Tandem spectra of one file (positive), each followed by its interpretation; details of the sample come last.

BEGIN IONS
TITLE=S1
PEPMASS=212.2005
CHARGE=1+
212.2010 999 C13H26NO+ precursor
195.1745 217 C13H23O+ loss of NH3
177.1639 226 C13H21+ loss of H2O + NH3
142.1226 28 C8H16NO+ loss of C5H10
135.1170 24 C10H15+ loss of C3H11NO
128.1070 31 C7H14NO+ loss of C6H12
121.1011 33
114.0912 43 C6H12NO+ loss of C7H14
97.1009 43 C7H13+ loss of C6H13NO
95.0853 24 C7H11+ loss of C6H15NO
END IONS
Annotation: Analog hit: delta-Tridecalactone | CCCCCCCCC1CCCC(=O)O1 | [M+H]+ | delta -0.9840 | +HN -O. That gives C13H25NO ([M+H]+). Probably O replaced by NH (such as acid to amide); the site is not known. The scaffold is a hypothesis. RT = 24.4 min

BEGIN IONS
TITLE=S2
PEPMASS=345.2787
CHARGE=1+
345.2788 999 C23H37O2+ precursor
289.0983 40
219.1384 27 C14H19O2+ loss of C9H18
201.1275 393 C14H17O+ loss of C9H20O
177.0900 10
173.0961 46 C12H13O+ loss of C11H24O
149.0596 12
END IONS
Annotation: Ion formula C23H37O2+; adduct and structure open. RT = 29.9 min

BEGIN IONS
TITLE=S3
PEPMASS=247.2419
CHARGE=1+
247.2422 999 C18H31+ precursor
191.1795 51 C14H23+ loss of C4H8
177.1640 56 C13H21+ loss of C5H10
163.1482 84 C12H19+ loss of C6H12
149.1326 136 C11H17+ loss of C7H14
135.1170 178 C10H15+ loss of C8H16
121.1012 107 C9H13+ loss of C9H18
109.1011 36 C8H13+ loss of C10H18
107.0854 39 C8H11+ loss of C10H20
95.0853 46 C7H11+ loss of C11H20
END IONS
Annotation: Ion formula C18H31+; adduct and structure open. RT = 24.3 min

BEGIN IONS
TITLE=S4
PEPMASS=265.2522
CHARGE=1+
265.2523 999 C18H33O+ precursor
247.2421 147 C18H31+ loss of H2O
223.9781 120
222.9769 144
149.1324 34 C11H17+ loss of C7H16O
135.1165 38 C10H15+ loss of C8H18O
121.1010 34 C9H13+ loss of C9H20O
111.1167 37 C8H15+ loss of C10H18O
97.1010 48 C7H13+ loss of C11H20O
95.0851 42 C7H11+ loss of C11H22O
END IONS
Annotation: Ion formula C18H33O+; adduct and structure open. Likely class: Fatty Acyls. RT = 39.2 min

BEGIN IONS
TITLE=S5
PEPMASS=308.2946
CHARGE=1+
308.2946 957 C20H38NO+ precursor
291.2683 999 C20H35O+ loss of NH3
273.2577 571 C20H33+ loss of H2O + NH3
135.1169 82 C10H15+ loss of C10H23NO
128.1070 79 C7H14NO+ loss of C13H24
123.1168 120 C9H15+ loss of C11H23NO
114.0912 78 C6H12NO+ loss of C14H26
109.1011 132 C8H13+ loss of C12H25NO
97.1010 87 C7H13+
95.0853 162 C7H11+
END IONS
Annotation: Ion formula C20H38NO+; adduct and structure open. RT = 26.8 min

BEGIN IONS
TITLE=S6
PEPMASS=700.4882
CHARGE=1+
700.4893 499 C36H72NNaO8P+ precursor
641.4153 769 C33H63NaO8P+ loss of C3H9N
517.4224 918 C31H58NaO4+ loss of C5H14NO4P
495.4410 539 C31H59O4+
450.2992 26 C22H45NO6P+
413.2061 49 C19H35NaO6P+
221.0848 27
211.2061 22 C14H27O+
184.0732 100
146.9818 999 C2H5NaO4P+
END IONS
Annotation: PC 28:0, C36H72NO8P, [M+Na]+ (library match). Belongs to phosphatidylcholine. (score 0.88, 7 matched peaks). RT = 45.9 min

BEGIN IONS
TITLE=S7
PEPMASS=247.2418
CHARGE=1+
247.2422 999 C18H31+ precursor
191.1795 53 C14H23+ loss of C4H8
177.1639 54 C13H21+ loss of C5H10
163.1482 83 C12H19+ loss of C6H12
149.1325 137 C11H17+ loss of C7H14
135.1169 174 C10H15+ loss of C8H16
121.1011 96 C9H13+ loss of C9H18
109.1011 37 C8H13+ loss of C10H18
107.0854 43 C8H11+ loss of C10H20
95.0853 43 C7H11+ loss of C11H20
END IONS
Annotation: Ion formula C18H31+; adduct and structure open. May be an in-source fragment. RT = 25.3 min

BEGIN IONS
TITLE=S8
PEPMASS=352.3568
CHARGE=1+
352.3574 999 C23H46NO+ precursor
335.3309 123 C23H43O+ loss of NH3
317.3205 123 C23H41+ loss of H2O + NH3
149.1325 44 C11H17+
135.1170 58 C10H15+
114.0912 48 C6H12NO+
111.1168 46 C8H15+
109.1010 49 C8H13+
97.1009 85 C7H13+
95.0853 47 C7H11+
END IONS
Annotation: Likely formula C23H45NO ([M+H]+, ion C23H46NO+). Likely class: Fatty Acyls. RT = 42.0 min

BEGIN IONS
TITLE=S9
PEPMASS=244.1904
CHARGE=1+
227.1641 152 C13H23O3+ loss of NH3
181.1587 759 C12H21O+ loss of CH5NO2
163.1481 999 C12H19+ loss of CH7NO3
125.0960 87 C8H13O+ loss of C5H13NO2
121.1010 229 C9H13+ loss of C4H13NO3
111.1167 74 C8H15+ loss of C5H11NO3
111.0802 105 C7H11O+ loss of C6H15NO2
107.0853 197 C8H11+ loss of C5H15NO3
97.1009 395 C7H13+ loss of C6H13NO3
95.0853 168 C7H11+ loss of C6H15NO3
END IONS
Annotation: Ion formula C13H26NO3+; adduct and structure open. RT = 27.8 min

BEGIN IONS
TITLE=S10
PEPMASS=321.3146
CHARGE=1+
321.3150 999 C22H41O+ precursor
303.3047 211 C22H39+ loss of H2O
149.1325 41 C11H17+ loss of C11H24O
135.1169 56 C10H15+ loss of C12H26O
123.1168 53 C9H15+ loss of C13H26O
121.1011 40 C9H13+
111.1167 71 C8H15+
109.1011 78 C8H13+
97.1009 104 C7H13+
95.0853 82 C7H11+
END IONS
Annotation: Level 3: related to the [M+H-H2O]+ ion of Lactobacillic acid, CCCCCCC1CC1CCCCCCCCCC(=O)O, with +C3H6 (+42.0470 Da). That gives C22H41O+. RT = 37.4 min

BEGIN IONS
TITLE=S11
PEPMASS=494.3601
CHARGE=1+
494.3603 207 C25H53NO6P+ precursor
476.3493 189 C25H51NO5P+ loss of H2O
420.3237 130 C22H47NO4P+ loss of C3H6O2
340.3572 408 C22H46NO+ loss of C3H7O5P
322.3465 999 C22H44N+ loss of C3H9O6P
155.0103 44 C3H8O5P+
END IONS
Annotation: Lipid LPE O-20:1 (C25H52NO6P, [M+H]+); chains and positions are not fixed. RT = 32.4 min

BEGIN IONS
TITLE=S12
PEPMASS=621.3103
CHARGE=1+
621.3101 999 C33H51O7P2+ precursor
565.2483 82 C29H43O7P2+ loss of C4H8
509.1857 694 C25H35O7P2+ loss of C8H16
453.1230 309 C21H27O7P2+ loss of C12H24
433.1544 257 C19H31O7P2+ loss of C14H20
335.1774 231 C19H28O3P+
279.1146 349 C15H20O3P+
271.2059 354 C19H27O+
223.0522 255 C11H12O3P+
215.1433 185 C15H19O+
END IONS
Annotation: Likely formula C33H50O7P2 ([M+H]+, ion C33H51O7P2+). Likely class: Benzene and substituted derivatives. RT = 36.5 min.
Candidates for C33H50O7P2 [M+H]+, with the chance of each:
  CC(C)(C)c1ccc(OP2OCC3(CO2)COP(=O)(Oc2ccc(C(C)(C)C)cc2C(C)(C)C)OC3)c(C(C)(C)C)c1: 30%
  CC(C)(C)c1ccc(OP2(=O)OCC3(CO2)COP(=O)(c2ccc(C(C)(C)C)cc2C(C)(C)C)OC3)c(C(C)(C)C)c1 (in silico): 4%
  none of these: 66%

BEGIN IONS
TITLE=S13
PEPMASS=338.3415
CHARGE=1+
338.3417 999 C22H44NO+ precursor
321.3152 258 C22H41O+ loss of NH3
303.3047 290 C22H39+ loss of H2O + NH3
149.1325 107 C11H17+ loss of C11H27NO
135.1169 95 C10H15+
128.1070 82 C7H14NO+
114.0913 96 C6H12NO+
111.1166 100 C8H15+
97.1010 140 C7H13+
95.0852 89 C7H11+
END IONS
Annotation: C22H43NO, seen as [M+H]+: FA 22:1 amide. The chain is known only by its carbons and double bonds. Compound class: fatty acid amide. RT = 38.3 min

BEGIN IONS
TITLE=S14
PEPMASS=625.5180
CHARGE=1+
625.5190 999 C41H69O4+ precursor
339.2888 292 C21H39O3+
133.1013 201 C10H13+
131.0854 269 C10H11+
119.0855 247 C9H11+
109.1010 292 C8H13+
105.0698 218 C8H9+
95.0853 451 C7H11+
93.0696 222 C7H9+
91.0539 289 C7H7+
END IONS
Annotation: Likely formula C41H70O5 ([M+H-H2O]+, ion C41H69O4+). Likely class: Glycerolipids. RT = 44.5 min

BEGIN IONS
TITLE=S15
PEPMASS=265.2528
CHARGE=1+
265.2525 999 C18H33O+ precursor
247.2422 162 C18H31+ loss of H2O
223.9782 93
222.9770 128
149.1328 31 C11H17+ loss of C7H16O
135.1169 41 C10H15+ loss of C8H18O
111.1169 36 C8H15+ loss of C10H18O
109.1011 30 C8H13+ loss of C10H20O
97.1010 49 C7H13+ loss of C11H20O
95.0853 43 C7H11+ loss of C11H22O
END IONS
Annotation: Ion formula C18H33O+; adduct and structure open. Likely class: Fatty Acyls. RT = 34.7 min

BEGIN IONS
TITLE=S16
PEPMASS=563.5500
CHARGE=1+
282.2792 999 C18H36NO+
265.2525 337 C18H33O+
247.2421 329 C18H31+
149.1325 82 C11H17+
135.1170 112 C10H15+
128.1070 72 C7H14NO+
121.1009 78 C9H13+
114.0912 76 C6H12NO+
97.1008 117 C7H13+
95.0853 95 C7H11+
END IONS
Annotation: Ion formula C36H71N2O2+; adduct and structure open. Likely class: Fatty Acyls. RT = 25.3 min

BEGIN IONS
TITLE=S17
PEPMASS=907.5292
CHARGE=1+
665.5138 21
647.5003 138
625.5181 128
339.2890 56 C21H39O3+
283.0189 999 C6H13NaO9P+
265.0084 43 C6H11NaO8P+
203.0527 23
END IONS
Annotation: Likely formula C47H81O13P ([M+Na]+, ion C47H81NaO13P+). Likely class: Glycerophospholipids. RT = 44.8 min

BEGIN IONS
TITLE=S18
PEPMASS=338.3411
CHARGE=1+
338.3420 999 C22H44NO+ precursor
321.3153 384 C22H41O+ loss of NH3
303.3049 366 C22H39+ loss of H2O + NH3
149.1326 115 C11H17+ loss of C11H27NO
135.1170 138 C10H15+
128.1071 108 C7H14NO+
114.0913 117 C6H12NO+
111.1168 110 C8H15+
97.1010 162 C7H13+
95.0853 121
END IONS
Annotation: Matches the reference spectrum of FA 22:1 amide: C22H43NO, ion [M+H]+. The chain is known only by its carbons and double bonds. Belongs to fatty acid amide. RT = 37.3 min

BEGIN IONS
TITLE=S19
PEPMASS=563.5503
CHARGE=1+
282.2794 999 C18H36NO+
265.2524 318 C18H33O+
247.2420 324 C18H31+
149.1325 80 C11H17+
135.1170 116 C10H15+
128.1070 73 C7H14NO+
114.0913 78 C6H12NO+
111.1168 84 C8H15+
97.1010 113 C7H13+
95.0853 73 C7H11+
END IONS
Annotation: Ion formula C36H71N2O2+; adduct and structure open. Likely class: Fatty Acyls. RT = 24.2 min

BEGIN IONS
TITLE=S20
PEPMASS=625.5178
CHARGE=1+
625.5182 349 C41H69O4+ precursor
339.2892 999 C21H39O3+
203.1794 244 C15H23+
135.1169 270 C10H15+
133.1011 247 C10H13+
121.1011 362 C9H13+
119.0855 318 C9H11+
109.1011 277 C8H13+
95.0852 457 C7H11+
91.0538 307 C7H7+
END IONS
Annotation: Likely formula C41H70O5 ([M+H-H2O]+, ion C41H69O4+). Likely class: Glycerolipids. RT = 45.7 min

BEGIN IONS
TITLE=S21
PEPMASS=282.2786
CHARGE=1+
282.2793 999 C18H36NO+ precursor
265.2526 306 C18H33O+ loss of NH3
247.2422 350 C18H31+ loss of H2O + NH3
149.1325 102 C11H17+ loss of C7H19NO
135.1169 114 C10H15+ loss of C8H21NO
128.1070 87 C7H14NO+ loss of C11H22
114.0912 101 C6H12NO+ loss of C12H24
111.1167 89 C8H15+ loss of C10H21NO
97.1009 125 C7H13+ loss of C11H23NO
95.0853 80 C7H11+ loss of C11H25NO
END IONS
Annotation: Ion formula C18H36NO+; adduct and structure open. Likely class: Fatty Acyls. RT = 25.3 min

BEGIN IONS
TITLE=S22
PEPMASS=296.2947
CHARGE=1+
296.2946 999 C19H38NO+ precursor
279.2682 225 C19H35O+ loss of NH3
261.2577 248 C19H33+ loss of H2O + NH3
149.1325 78 C11H17+ loss of C8H21NO
135.1169 80 C10H15+ loss of C9H23NO
128.1070 61 C7H14NO+ loss of C12H24
114.0912 79 C6H12NO+ loss of C13H26
111.1167 69 C8H15+ loss of C11H23NO
97.1009 97 C7H13+ loss of C12H25NO
95.0853 63 C7H11+
END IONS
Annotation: Ion formula C19H38NO+; adduct and structure open. RT = 28.7 min

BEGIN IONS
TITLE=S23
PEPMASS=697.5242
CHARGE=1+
638.4518 260 C34H66NNaO6P+ loss of C3H9N
514.4590 999 C32H61NNaO2+ loss of C5H14NO4P
492.4778 28
474.4668 33
146.9818 160 C2H5NaO4P+
END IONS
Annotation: Lipid SM 32:1;O2 (C37H75N2O6P, [M+Na]+); chains and positions are not fixed. RT = 44.4 min

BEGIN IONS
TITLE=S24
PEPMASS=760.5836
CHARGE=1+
505.1171 275
504.1580 133
503.2593 120
431.1097 115
430.1925 88
429.1142 78
283.0641 113
282.1180 88
281.0167 202
183.9651 999 C2H3NO7P+
END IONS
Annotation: Ion formula C42H83NO8P+; adduct and structure open. Likely class: Glycerophospholipids. RT = 42.6 min

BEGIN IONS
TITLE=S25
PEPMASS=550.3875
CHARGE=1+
550.3860 454 C28H57NO7P+ precursor
532.3758 148 C28H55NO6P+ loss of H2O
367.3206 21
258.1104 23
184.0733 999 C5H15NO4P+
104.1067 484 C5H14NO+
END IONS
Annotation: LPC 20:1, C28H56NO7P, [M+H]+; lysophosphatidylcholine by its class-specific fragments. RT = 24.5 min

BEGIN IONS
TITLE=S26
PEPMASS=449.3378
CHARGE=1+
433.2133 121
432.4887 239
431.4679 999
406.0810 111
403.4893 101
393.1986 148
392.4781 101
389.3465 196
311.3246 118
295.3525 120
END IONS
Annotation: No annotation. RT = 36.4 min

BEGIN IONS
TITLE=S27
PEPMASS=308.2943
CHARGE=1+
308.2950 994 C20H38NO+ precursor
291.2687 999 C20H35O+ loss of NH3
273.2579 566 C20H33+ loss of H2O + NH3
137.1326 91 C10H17+ loss of C10H21NO
135.1170 88 C10H15+ loss of C10H23NO
128.1071 84 C7H14NO+ loss of C13H24
123.1170 110 C9H15+ loss of C11H23NO
109.1012 144 C8H13+ loss of C12H25NO
97.1010 94 C7H13+
95.0853 154 C7H11+
END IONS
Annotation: Ion formula C20H38NO+; adduct and structure open. RT = 25.7 min

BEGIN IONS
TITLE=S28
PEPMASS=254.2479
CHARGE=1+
254.2479 999 C16H32NO+ precursor
237.2215 279 C16H29O+ loss of NH3
219.2109 364 C16H27+ loss of H2O + NH3
163.1483 60
149.1325 81
135.1169 85 C10H15+ loss of C6H17NO
128.1070 65 C7H14NO+ loss of C9H18
114.0913 82 C6H12NO+ loss of C10H20
109.1011 57 C8H13+ loss of C8H19NO
97.1010 86 C7H13+ loss of C9H19NO
END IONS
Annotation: Ion formula C16H32NO+; adduct and structure open. Likely class: Fatty Acyls. RT = 32.9 min

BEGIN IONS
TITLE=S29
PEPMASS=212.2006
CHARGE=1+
212.2009 999 C13H26NO+ precursor
195.1744 225 C13H23O+ loss of NH3
177.1638 235 C13H21+ loss of H2O + NH3
142.1226 27 C8H16NO+ loss of C5H10
135.1169 25 C10H15+ loss of C3H11NO
128.1069 36 C7H14NO+ loss of C6H12
121.1011 33
114.0912 45 C6H12NO+ loss of C7H14
97.1009 39 C7H13+ loss of C6H13NO
95.0853 29 C7H11+ loss of C6H15NO
END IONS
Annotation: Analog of delta-Tridecalactone (CCCCCCCCC1CCCC(=O)O1); mass difference -0.9840, +HN -O. So [M+H]+ of C13H25NO. Most simply O replaced by NH (such as acid to amide), position undetermined. RT = 25.5 min

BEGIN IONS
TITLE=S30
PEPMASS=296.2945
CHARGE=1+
296.2947 999 C19H38NO+ precursor
279.2682 331 C19H35O+ loss of NH3
261.2576 348 C19H33+ loss of H2O + NH3
149.1325 107 C11H17+ loss of C8H21NO
135.1169 118 C10H15+ loss of C9H23NO
128.1070 82 C7H14NO+ loss of C12H24
114.0913 99 C6H12NO+ loss of C13H26
111.1167 100 C8H15+ loss of C11H23NO
97.1009 128 C7H13+ loss of C12H25NO
95.0853 84 C7H11+
END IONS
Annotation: Ion formula C19H38NO+; adduct and structure open. RT = 27.7 min

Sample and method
Organism: Homo sapiens
Acquired on: LTQ Orbitrap Velos
Study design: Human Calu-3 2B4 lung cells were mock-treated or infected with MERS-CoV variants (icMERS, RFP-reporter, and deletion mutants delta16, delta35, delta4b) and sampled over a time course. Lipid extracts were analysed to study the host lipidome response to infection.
Method: lipidomics, positive mode
Treatment: MERS-CoV expressing RFP infection
Time: 3 hours
Material: Calu-3 2B4 cells
Data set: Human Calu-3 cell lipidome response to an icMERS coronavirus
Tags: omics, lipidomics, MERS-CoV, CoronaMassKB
